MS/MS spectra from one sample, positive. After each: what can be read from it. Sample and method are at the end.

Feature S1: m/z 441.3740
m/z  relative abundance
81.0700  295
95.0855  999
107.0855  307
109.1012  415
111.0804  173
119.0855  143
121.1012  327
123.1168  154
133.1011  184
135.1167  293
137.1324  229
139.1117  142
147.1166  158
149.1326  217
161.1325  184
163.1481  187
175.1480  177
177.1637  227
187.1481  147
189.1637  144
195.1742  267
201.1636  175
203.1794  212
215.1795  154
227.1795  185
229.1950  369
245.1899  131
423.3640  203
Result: The ion is C30H49O2+. Likely class: Prenol lipids. Confidence 1.00. Observed at 325 s.
Assigned peaks: 81.0700 = C6H9+; 95.0855 = C7H11+; 107.0855 = C8H11+; 109.1012 = C8H13+; 111.0804 = C7H11O+; 119.0855 = C9H11+; 123.1168 = C9H15+; 133.1011 = C10H13+; 135.1167 = C10H15+; 137.1324 = C10H17+; 139.1117 = C9H15O+; 147.1166 = C11H15+; 149.1326 = C11H17+; 161.1325 = C12H17+; 163.1481 = C12H19+; 175.1480 = C13H19+; 177.1637 = C13H21+; 187.1481 = C14H19+; 189.1637 = C14H21+; 195.1742 = C13H23O+; 201.1636 = C15H21+; 203.1794 = C15H23+; 215.1795 = C16H23+; 227.1795 = C17H23+; 229.1950 = C17H25+; 245.1899 = C17H25O+; 423.3640 = C30H47O+

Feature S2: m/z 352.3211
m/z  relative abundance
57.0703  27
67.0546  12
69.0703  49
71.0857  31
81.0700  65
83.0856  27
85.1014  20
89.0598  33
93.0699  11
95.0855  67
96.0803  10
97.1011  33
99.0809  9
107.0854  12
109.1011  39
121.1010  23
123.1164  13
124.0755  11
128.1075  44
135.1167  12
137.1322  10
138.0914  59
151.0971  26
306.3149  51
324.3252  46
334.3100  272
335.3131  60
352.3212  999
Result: The ion is C22H42NO2+. Confidence 0.98. Observed at 338 s.
Assigned peaks: 57.0703 = C4H9+; 67.0546 = C5H7+; 69.0703 = C5H9+; 71.0857 = C5H11+; 81.0700 = C6H9+; 83.0856 = C6H11+; 85.1014 = C6H13+; 95.0855 = C7H11+; 97.1011 = C7H13+; 107.0854 = C8H11+; 109.1011 = C8H13+; 123.1164 = C9H15+; 124.0755 = C7H10NO+; 128.1075 = C7H14NO+; 135.1167 = C10H15+; 138.0914 = C8H12NO+; 306.3149 = C21H40N+; 324.3252 = C21H42NO+; 334.3100 = C22H40NO+; 352.3212 = precursor

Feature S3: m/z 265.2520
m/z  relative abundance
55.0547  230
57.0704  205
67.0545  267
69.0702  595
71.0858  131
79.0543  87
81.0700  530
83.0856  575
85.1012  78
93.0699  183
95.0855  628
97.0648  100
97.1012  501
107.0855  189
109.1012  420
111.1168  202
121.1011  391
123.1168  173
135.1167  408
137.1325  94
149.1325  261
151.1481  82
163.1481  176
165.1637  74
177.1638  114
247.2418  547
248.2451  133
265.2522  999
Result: The ion is C18H33O+. Likely class: Fatty Acyls. Confidence 1.00. Observed at 325 s.
Assigned peaks: 55.0547 = C4H7+; 57.0704 = C4H9+; 67.0545 = C5H7+; 69.0702 = C5H9+; 71.0858 = C5H11+; 79.0543 = C6H7+; 81.0700 = C6H9+; 83.0856 = C6H11+; 85.1012 = C6H13+; 93.0699 = C7H9+; 95.0855 = C7H11+; 97.0648 = C6H9O+; 97.1012 = C7H13+; 107.0855 = C8H11+; 109.1012 = C8H13+; 111.1168 = C8H15+; 123.1168 = C9H15+; 135.1167 = C10H15+; 137.1325 = C10H17+; 149.1325 = C11H17+; 151.1481 = C11H19+; 163.1481 = C12H19+; 165.1637 = C12H21+; 177.1638 = C13H21+; 247.2418 = C18H31+; 265.2522 = precursor

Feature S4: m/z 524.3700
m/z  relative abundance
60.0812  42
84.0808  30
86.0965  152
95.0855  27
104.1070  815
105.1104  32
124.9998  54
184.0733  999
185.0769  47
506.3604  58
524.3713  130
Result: Fragments are those of a lysophosphatidylcholine. Mass fits LPC 18:0, C26H54NO7P, as [M+H]+. Branching and the place of the chain on the backbone are not determined. Observed at 325 s.
Assigned peaks: 60.0812 = C3H10N+; 86.0965 = C5H12N+; 104.1070 = C5H14NO+; 124.9998 = C2H6O4P+; 184.0733 = C5H15NO4P+; 506.3604 = C26H53NO6P+; 524.3713 = precursor

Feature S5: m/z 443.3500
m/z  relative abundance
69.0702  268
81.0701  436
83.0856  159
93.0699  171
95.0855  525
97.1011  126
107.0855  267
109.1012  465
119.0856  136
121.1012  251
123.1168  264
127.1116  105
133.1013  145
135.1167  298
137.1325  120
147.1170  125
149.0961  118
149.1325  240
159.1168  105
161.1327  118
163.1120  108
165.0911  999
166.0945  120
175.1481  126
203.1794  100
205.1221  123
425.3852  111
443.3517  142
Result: The ion is C29H47O3+. Confidence 0.99. Observed at 339 s.
Assigned peaks: 69.0702 = C5H9+; 81.0701 = C6H9+; 83.0856 = C6H11+; 93.0699 = C7H9+; 95.0855 = C7H11+; 97.1011 = C7H13+; 107.0855 = C8H11+; 109.1012 = C8H13+; 119.0856 = C9H11+; 123.1168 = C9H15+; 127.1116 = C8H15O+; 133.1013 = C10H13+; 135.1167 = C10H15+; 137.1325 = C10H17+; 147.1170 = C11H15+; 149.0961 = C10H13O+; 149.1325 = C11H17+; 159.1168 = C12H15+; 161.1327 = C12H17+; 163.1120 = C11H15O+; 165.0911 = C10H13O2+; 175.1481 = C13H19+; 203.1794 = C15H23+; 205.1221 = C13H17O2+; 443.3517 = precursor

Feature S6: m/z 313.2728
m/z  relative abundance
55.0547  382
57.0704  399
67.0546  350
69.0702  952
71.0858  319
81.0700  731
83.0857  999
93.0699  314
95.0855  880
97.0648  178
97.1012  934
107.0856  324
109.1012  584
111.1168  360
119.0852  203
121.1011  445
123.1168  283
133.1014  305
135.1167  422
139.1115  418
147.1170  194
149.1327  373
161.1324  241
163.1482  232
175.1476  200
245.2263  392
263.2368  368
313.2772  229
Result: The ion is C19H37O3+. Confidence 1.00. Observed at 334 s.
Assigned peaks: 55.0547 = C4H7+; 57.0704 = C4H9+; 67.0546 = C5H7+; 69.0702 = C5H9+; 71.0858 = C5H11+; 81.0700 = C6H9+; 83.0857 = C6H11+; 93.0699 = C7H9+; 95.0855 = C7H11+; 97.0648 = C6H9O+; 97.1012 = C7H13+; 107.0856 = C8H11+; 109.1012 = C8H13+; 111.1168 = C8H15+; 119.0852 = C9H11+; 123.1168 = C9H15+; 133.1014 = C10H13+; 135.1167 = C10H15+; 139.1115 = C9H15O+; 147.1170 = C11H15+; 149.1327 = C11H17+; 161.1324 = C12H17+; 163.1482 = C12H19+; 245.2263 = C18H29+; 263.2368 = C18H31O+; 313.2772 = precursor

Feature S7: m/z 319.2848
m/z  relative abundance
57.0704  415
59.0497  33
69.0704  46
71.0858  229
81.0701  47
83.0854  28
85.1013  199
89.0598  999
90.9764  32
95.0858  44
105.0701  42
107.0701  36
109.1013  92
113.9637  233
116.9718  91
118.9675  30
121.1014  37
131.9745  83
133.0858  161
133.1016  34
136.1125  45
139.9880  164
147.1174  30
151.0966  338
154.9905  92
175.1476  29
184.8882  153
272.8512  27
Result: Formula C18H38O4, ion [M+H]+. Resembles Triethylene Glycol Monododecyl Ether (CCCCCCCCCCCCOCCOCCOCCO) but not peak for peak; possibly an isomer. Chain, branch and double-bond positions are not determined. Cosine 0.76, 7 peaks. Observed at 331 s.
Assigned peaks: 57.0704 = C4H9+; 71.0858 = C5H11+; 85.1013 = C6H13+; 107.0701 = C4H11O3+; 151.0966 = C6H15O4+

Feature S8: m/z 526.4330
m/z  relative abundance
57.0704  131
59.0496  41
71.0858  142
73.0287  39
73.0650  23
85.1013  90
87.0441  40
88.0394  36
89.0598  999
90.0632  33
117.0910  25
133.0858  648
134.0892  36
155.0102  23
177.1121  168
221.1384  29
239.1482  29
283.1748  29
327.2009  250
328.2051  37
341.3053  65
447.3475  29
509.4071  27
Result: Likely formula C27H56O8 ([M+NH4]+, ion C27H60NO8+). Likely class: Organooxygen compounds. Confidence 0.96. Observed at 333 s.
Possible structures for C27H56O8 [M+NH4]+ (probability): CCCCCCCCCCCCCOCCOCCOCCOCCOCCOCCOCCO: 0.19; CCCCCCCCCCCC(C)OCCOCCOCCOCCOCCOCCOCCO (in silico): 0.10; something else: 0.71
Assigned peaks: 57.0704 = C4H9+; 59.0496 = C3H7O+; 71.0858 = C5H11+; 85.1013 = C6H13+; 327.2009 = C14H31O8+

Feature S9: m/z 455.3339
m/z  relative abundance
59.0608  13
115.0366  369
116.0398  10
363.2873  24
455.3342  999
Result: Likely formula C24H48O6 ([M+Na]+, ion C24H48NaO6+). Confidence 1.00. Observed at 327 s.
Assigned peaks: 115.0366 = C3H8NaO3+; 455.3342 = precursor

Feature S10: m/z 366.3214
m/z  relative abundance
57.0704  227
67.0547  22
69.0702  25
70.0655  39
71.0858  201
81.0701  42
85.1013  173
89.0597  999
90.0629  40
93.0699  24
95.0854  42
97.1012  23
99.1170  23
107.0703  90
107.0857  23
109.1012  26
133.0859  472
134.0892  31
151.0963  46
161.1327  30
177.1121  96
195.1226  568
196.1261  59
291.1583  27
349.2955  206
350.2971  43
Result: Likely formula C19H40O5 ([M+NH4]+, ion C19H44NO5+). Likely class: Organooxygen compounds. Confidence 0.99. Observed at 322 s.
Possible structures for C19H40O5 [M+NH4]+ (probability): 2-[2-[2-(2-undecoxyethoxy)ethoxy]ethoxy]ethanol, CCCCCCCCCCCOCCOCCOCCOCCO: 0.50; 2-[2-[2-[2-(9-methyldecoxy)ethoxy]ethoxy]ethoxy]ethanol, CC(C)CCCCCCCCOCCOCCOCCOCCO: 0.04; something else: 0.46
Assigned peaks: 57.0704 = C4H9+; 71.0858 = C5H11+; 81.0701 = C6H9+; 85.1013 = C6H13+; 95.0854 = C7H11+; 107.0703 = C4H11O3+; 151.0963 = C6H15O4+; 195.1226 = C8H19O5+; 349.2955 = C19H41O5+

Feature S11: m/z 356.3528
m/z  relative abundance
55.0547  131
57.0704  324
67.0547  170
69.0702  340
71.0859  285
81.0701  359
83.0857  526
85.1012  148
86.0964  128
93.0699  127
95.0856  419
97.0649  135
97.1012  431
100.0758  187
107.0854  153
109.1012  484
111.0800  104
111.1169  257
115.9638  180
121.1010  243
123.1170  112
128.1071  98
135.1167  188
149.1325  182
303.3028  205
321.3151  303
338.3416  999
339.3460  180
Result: Likely formula C22H45NO2 ([M+H]+, ion C22H46NO2+). Confidence 0.87. Observed at 338 s.
Assigned peaks: 55.0547 = C4H7+; 57.0704 = C4H9+; 67.0547 = C5H7+; 69.0702 = C5H9+; 71.0859 = C5H11+; 81.0701 = C6H9+; 83.0857 = C6H11+; 85.1012 = C6H13+; 86.0964 = C5H12N+; 93.0699 = C7H9+; 95.0856 = C7H11+; 97.0649 = C6H9O+; 97.1012 = C7H13+; 100.0758 = C5H10NO+; 107.0854 = C8H11+; 109.1012 = C8H13+; 111.0800 = C7H11O+; 111.1169 = C8H15+; 123.1170 = C9H15+; 128.1071 = C7H14NO+; 135.1167 = C10H15+; 149.1325 = C11H17+; 303.3028 = C22H39+; 321.3151 = C22H41O+; 338.3416 = C22H44NO+

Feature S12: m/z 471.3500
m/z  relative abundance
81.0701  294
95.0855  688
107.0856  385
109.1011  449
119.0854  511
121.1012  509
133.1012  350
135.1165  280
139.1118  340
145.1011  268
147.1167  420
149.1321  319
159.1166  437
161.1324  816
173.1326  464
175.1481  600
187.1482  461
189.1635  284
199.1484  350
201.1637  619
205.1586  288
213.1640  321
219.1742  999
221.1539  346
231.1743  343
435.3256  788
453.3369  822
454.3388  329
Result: Likely formula C30H46O4 ([M+H]+, ion C30H47O4+). Likely class: Prenol lipids. Confidence 0.94. Observed at 326 s.
Assigned peaks: 81.0701 = C6H9+; 95.0855 = C7H11+; 107.0856 = C8H11+; 109.1011 = C8H13+; 119.0854 = C9H11+; 133.1012 = C10H13+; 135.1165 = C10H15+; 139.1118 = C9H15O+; 145.1011 = C11H13+; 147.1167 = C11H15+; 149.1321 = C11H17+; 159.1166 = C12H15+; 161.1324 = C12H17+; 173.1326 = C13H17+; 175.1481 = C13H19+; 187.1482 = C14H19+; 189.1635 = C14H21+; 199.1484 = C15H19+; 201.1637 = C15H21+; 205.1586 = C14H21O+; 213.1640 = C16H21+; 219.1742 = C15H23O+; 221.1539 = C14H21O2+; 231.1743 = C16H23O+; 435.3256 = C30H43O2+; 453.3369 = C30H45O3+

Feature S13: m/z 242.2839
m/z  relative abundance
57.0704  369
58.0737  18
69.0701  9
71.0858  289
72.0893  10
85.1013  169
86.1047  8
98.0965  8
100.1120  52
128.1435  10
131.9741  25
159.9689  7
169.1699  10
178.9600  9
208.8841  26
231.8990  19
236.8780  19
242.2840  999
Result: The ion is C16H36N+. Likely class: Organonitrogen compounds. Confidence 1.00. Observed at 335 s.
Assigned peaks: 57.0704 = C4H9+; 71.0858 = C5H11+; 85.1013 = C6H13+; 100.1120 = C6H14N+; 242.2840 = precursor

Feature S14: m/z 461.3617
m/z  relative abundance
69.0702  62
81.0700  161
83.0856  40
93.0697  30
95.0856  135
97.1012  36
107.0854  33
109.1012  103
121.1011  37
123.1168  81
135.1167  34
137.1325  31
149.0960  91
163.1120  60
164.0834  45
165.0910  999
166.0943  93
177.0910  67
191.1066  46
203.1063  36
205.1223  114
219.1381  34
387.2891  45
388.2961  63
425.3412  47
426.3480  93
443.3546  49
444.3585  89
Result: The ion is C29H49O4+. Likely class: Prenol lipids. Confidence 1.00. Observed at 340 s.
Assigned peaks: 69.0702 = C5H9+; 81.0700 = C6H9+; 83.0856 = C6H11+; 95.0856 = C7H11+; 109.1012 = C8H13+; 123.1168 = C9H15+; 149.0960 = C10H13O+; 163.1120 = C11H15O+; 165.0910 = C10H13O2+; 177.0910 = C11H13O2+; 191.1066 = C12H15O2+; 205.1223 = C13H17O2+; 387.2891 = C25H39O3+; 425.3412 = C29H45O2+; 443.3546 = C29H47O3+

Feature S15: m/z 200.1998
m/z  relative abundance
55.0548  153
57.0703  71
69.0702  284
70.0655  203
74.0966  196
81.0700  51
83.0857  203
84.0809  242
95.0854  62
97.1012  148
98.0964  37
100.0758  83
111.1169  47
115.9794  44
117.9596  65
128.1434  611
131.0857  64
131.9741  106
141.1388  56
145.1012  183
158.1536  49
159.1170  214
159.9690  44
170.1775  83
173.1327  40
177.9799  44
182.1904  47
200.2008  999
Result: Likely formula C12H25NO ([M+H]+, ion C12H26NO+). Confidence 0.95. Observed at 328 s.
Assigned peaks: 55.0548 = C4H7+; 57.0703 = C4H9+; 69.0702 = C5H9+; 70.0655 = C4H8N+; 74.0966 = C4H12N+; 81.0700 = C6H9+; 83.0857 = C6H11+; 84.0809 = C5H10N+; 95.0854 = C7H11+; 97.1012 = C7H13+; 98.0964 = C6H12N+; 100.0758 = C5H10NO+; 111.1169 = C8H15+; 128.1434 = C8H18N+; 158.1536 = C9H20NO+; 182.1904 = C12H24N+; 200.2008 = precursor

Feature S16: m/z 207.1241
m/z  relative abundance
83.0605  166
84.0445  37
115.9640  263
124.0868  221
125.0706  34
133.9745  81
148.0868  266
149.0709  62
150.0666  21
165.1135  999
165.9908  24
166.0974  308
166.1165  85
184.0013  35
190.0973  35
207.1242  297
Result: The ion is C10H15N4O+. Confidence 0.95. Observed at 334 s.
Assigned peaks: 83.0605 = C4H7N2+; 124.0868 = C6H10N3+; 148.0868 = C8H10N3+; 149.0709 = C8H9N2O+; 165.1135 = C8H13N4+; 166.0974 = C8H12N3O+; 207.1242 = precursor

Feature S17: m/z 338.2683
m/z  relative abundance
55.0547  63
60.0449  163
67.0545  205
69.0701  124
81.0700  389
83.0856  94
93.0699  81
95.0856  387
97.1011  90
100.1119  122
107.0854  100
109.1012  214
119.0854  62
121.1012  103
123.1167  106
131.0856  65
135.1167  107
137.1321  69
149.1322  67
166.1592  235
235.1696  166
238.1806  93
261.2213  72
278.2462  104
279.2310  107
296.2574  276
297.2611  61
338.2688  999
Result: The ion is C20H36NO3+. Confidence 1.00. Observed at 323 s.
Assigned peaks: 55.0547 = C4H7+; 60.0449 = C2H6NO+; 67.0545 = C5H7+; 69.0701 = C5H9+; 81.0700 = C6H9+; 83.0856 = C6H11+; 93.0699 = C7H9+; 95.0856 = C7H11+; 97.1011 = C7H13+; 100.1119 = C6H14N+; 107.0854 = C8H11+; 109.1012 = C8H13+; 119.0854 = C9H11+; 123.1167 = C9H15+; 131.0856 = C10H11+; 135.1167 = C10H15+; 137.1321 = C10H17+; 149.1322 = C11H17+; 166.1592 = C11H20N+; 235.1696 = C15H23O2+; 238.1806 = C14H24NO2+; 261.2213 = C18H29O+; 278.2462 = C18H32NO+; 279.2310 = C18H31O2+; 296.2574 = C18H34NO2+; 338.2688 = precursor

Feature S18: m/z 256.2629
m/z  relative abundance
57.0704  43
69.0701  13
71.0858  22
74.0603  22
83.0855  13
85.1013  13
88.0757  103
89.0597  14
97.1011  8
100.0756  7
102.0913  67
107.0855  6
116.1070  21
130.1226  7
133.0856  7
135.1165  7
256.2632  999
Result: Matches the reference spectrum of Palmitamide. Formula C16H33NO, ion [M+H]+, structure CCCCCCCCCCCCCCCC(N)=O. Branching and double-bond position are not determined by this spectrum. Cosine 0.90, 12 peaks. Observed at 337 s.
Assigned peaks: 57.0704 = C4H9+; 69.0701 = C5H9+; 71.0858 = C5H11+; 74.0603 = C3H8NO+; 83.0855 = C6H11+; 85.1013 = C6H13+; 88.0757 = C4H10NO+; 97.1011 = C7H13+; 100.0756 = C5H10NO+; 102.0913 = C5H12NO+; 116.1070 = C6H14NO+; 130.1226 = C7H16NO+; 256.2632 = precursor

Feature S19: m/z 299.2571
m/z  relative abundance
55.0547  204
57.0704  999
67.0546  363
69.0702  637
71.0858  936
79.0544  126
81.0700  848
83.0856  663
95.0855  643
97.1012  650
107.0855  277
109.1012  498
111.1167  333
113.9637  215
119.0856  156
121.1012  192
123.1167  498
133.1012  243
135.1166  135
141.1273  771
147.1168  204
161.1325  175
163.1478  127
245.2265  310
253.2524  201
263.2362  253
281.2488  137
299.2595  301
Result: The ion is C18H35O3+. Likely class: Fatty Acyls. Confidence 1.00. Observed at 327 s.
Assigned peaks: 55.0547 = C4H7+; 57.0704 = C4H9+; 67.0546 = C5H7+; 69.0702 = C5H9+; 71.0858 = C5H11+; 79.0544 = C6H7+; 81.0700 = C6H9+; 83.0856 = C6H11+; 95.0855 = C7H11+; 97.1012 = C7H13+; 107.0855 = C8H11+; 109.1012 = C8H13+; 111.1167 = C8H15+; 119.0856 = C9H11+; 123.1167 = C9H15+; 133.1012 = C10H13+; 135.1166 = C10H15+; 141.1273 = C9H17O+; 147.1168 = C11H15+; 161.1325 = C12H17+; 163.1478 = C12H19+; 245.2265 = C18H29+; 253.2524 = C17H33O+; 263.2362 = C18H31O+; 281.2488 = C18H33O2+; 299.2595 = precursor

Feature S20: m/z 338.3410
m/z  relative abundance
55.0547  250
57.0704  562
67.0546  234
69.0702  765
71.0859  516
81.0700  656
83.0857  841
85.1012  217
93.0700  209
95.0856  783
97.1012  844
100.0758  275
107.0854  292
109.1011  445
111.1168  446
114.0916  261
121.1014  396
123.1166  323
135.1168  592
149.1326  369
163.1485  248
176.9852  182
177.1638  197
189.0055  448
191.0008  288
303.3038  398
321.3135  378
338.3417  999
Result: The ion is C22H44NO+. Confidence 1.00. Observed at 337 s.
Assigned peaks: 55.0547 = C4H7+; 57.0704 = C4H9+; 67.0546 = C5H7+; 69.0702 = C5H9+; 71.0859 = C5H11+; 81.0700 = C6H9+; 83.0857 = C6H11+; 85.1012 = C6H13+; 93.0700 = C7H9+; 95.0856 = C7H11+; 97.1012 = C7H13+; 100.0758 = C5H10NO+; 107.0854 = C8H11+; 109.1011 = C8H13+; 111.1168 = C8H15+; 114.0916 = C6H12NO+; 123.1166 = C9H15+; 135.1168 = C10H15+; 149.1326 = C11H17+; 163.1485 = C12H19+; 177.1638 = C13H21+; 303.3038 = C22H39+; 321.3135 = C22H41O+; 338.3417 = precursor

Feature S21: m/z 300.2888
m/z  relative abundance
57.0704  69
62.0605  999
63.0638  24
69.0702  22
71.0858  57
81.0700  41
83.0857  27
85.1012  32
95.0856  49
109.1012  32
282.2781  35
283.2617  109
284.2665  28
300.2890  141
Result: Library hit: Palmitoylethanolamide; C18H37NO2; [M+H]+; C(CCCC)CCCCCCCCCCC(=O)NCCO. Shorthand NAE 16:0. Chain, branch and double-bond positions are not determined. Observed at 332 s.
Assigned peaks: 57.0704 = C4H9+; 62.0605 = C2H8NO+; 69.0702 = C5H9+; 71.0858 = C5H11+; 81.0700 = C6H9+; 83.0857 = C6H11+; 85.1012 = C6H13+; 95.0856 = C7H11+; 109.1012 = C8H13+; 282.2781 = C18H36NO+; 283.2617 = C18H35O2+; 300.2890 = precursor

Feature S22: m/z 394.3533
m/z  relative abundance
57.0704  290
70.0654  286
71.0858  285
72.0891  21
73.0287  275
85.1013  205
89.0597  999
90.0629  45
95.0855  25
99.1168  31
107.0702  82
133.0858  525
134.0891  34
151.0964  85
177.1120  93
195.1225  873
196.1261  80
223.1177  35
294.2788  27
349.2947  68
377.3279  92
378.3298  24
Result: The ion is C21H48NO5+. Likely class: Organooxygen compounds. Confidence 0.99. Observed at 333 s.
Assigned peaks: 57.0704 = C4H9+; 71.0858 = C5H11+; 73.0287 = C3H5O2+; 85.1013 = C6H13+; 107.0702 = C4H11O3+; 151.0964 = C6H15O4+; 195.1225 = C8H19O5+; 349.2947 = C19H41O5+; 377.3279 = C21H45O5+

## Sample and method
Organism or sample type: Mus musculus
Acquired on: Q Exactive
Preparation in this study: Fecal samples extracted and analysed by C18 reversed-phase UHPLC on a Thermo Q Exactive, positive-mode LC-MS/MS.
Material: feces
Latitude and longitude as deposited: 42.06 N, 87.67 W
Strain: C57BL/6N
Treatment: control (no sleep disruption)
Method: C18 RP UHPLC, Q Exactive, positive mode
Time: day 4 of sleep disruption
Medium: regular chow diet
Data set: ONR MouseStudy
